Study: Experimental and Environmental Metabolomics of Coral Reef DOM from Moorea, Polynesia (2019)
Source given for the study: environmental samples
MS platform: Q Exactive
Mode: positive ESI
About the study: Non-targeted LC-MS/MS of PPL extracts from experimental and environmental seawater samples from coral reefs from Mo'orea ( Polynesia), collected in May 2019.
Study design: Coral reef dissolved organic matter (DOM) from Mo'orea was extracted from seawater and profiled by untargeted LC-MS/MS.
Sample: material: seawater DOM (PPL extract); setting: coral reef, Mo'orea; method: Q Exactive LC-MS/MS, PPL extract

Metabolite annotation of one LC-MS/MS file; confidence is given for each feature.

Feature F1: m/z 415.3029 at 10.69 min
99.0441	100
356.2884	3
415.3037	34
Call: Ion C21H44NaO6+, likely [M+Na]+ of C21H44O6; structure open. Likely class: Organooxygen compounds. This ion alone may not settle the call. (p = 0.93).
Peaks:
  415.3037 C21H44NaO6+ precursor
  99.0441 C5H7O2+

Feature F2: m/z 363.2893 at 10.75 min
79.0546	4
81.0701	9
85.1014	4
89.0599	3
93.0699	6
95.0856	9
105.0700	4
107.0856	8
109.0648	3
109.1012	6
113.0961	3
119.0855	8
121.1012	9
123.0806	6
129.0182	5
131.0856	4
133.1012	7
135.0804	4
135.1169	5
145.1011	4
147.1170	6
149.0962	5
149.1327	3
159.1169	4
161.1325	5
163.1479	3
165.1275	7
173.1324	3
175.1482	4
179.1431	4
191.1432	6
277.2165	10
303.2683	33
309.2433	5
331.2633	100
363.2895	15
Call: Composition C23H39O3+; not identified further. (p = 1.00).
Peaks:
  363.2895 C23H39O3+ precursor
  331.2633 C22H35O2+ (CH4O lost)
  309.2433 C19H33O3+ (C4H6 lost)
  303.2683 C21H35O+ (C2H4O2 lost)
  277.2165 C18H29O2+ (C5H10O lost)
  191.1432 C13H19O+ (C10H20O2 lost)
  175.1482 C13H19+ (C10H20O3 lost)
  165.1275 C11H17O+ (C12H22O2 lost)
  161.1325 C12H17+
  149.0962 C10H13O+
  147.1170 C11H15+
  145.1011 C11H13+
  135.1169 C10H15+
  133.1012 C10H13+
  131.0856 C10H11+
  123.0806 C8H11O+
  121.1012 C9H13+
  119.0855 C9H11+
  109.1012 C8H13+
  107.0856 C8H11+
  105.0700 C8H9+
  95.0856 C7H11+
  93.0699 C7H9+
  85.1014 C6H13+
  81.0701 C6H9+

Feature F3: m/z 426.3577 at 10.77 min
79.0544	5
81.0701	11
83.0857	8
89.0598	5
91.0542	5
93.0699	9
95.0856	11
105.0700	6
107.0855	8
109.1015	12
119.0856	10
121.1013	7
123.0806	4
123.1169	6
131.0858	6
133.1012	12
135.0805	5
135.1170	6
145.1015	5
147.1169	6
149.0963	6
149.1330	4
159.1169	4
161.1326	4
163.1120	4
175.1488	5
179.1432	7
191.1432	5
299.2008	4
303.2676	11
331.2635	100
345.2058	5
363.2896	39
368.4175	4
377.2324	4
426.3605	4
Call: Composition C25H48NO4+; not identified further. (p = 0.98).
Peaks:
  426.3605 C25H48NO4+ precursor
  363.2896 C23H39O3+ (C2H9NO lost)
  331.2635 C22H35O2+ (C3H13NO2 lost)
  191.1432 C13H19O+
  179.1432 C12H19O+
  175.1488 C13H19+
  161.1326 C12H17+
  159.1169 C12H15+
  149.0963 C10H13O+
  147.1169 C11H15+
  145.1015 C11H13+
  135.1170 C10H15+
  135.0805 C9H11O+
  133.1012 C10H13+
  131.0858 C10H11+
  123.1169 C9H15+
  123.0806 C8H11O+
  121.1013 C9H13+
  119.0856 C9H11+
  109.1015 C8H13+
  107.0855 C8H11+
  105.0700 C8H9+
  95.0856 C7H11+
  93.0699 C7H9+
  91.0542 C7H7+
  83.0857 C6H11+
  81.0701 C6H9+
  79.0544 C6H7+
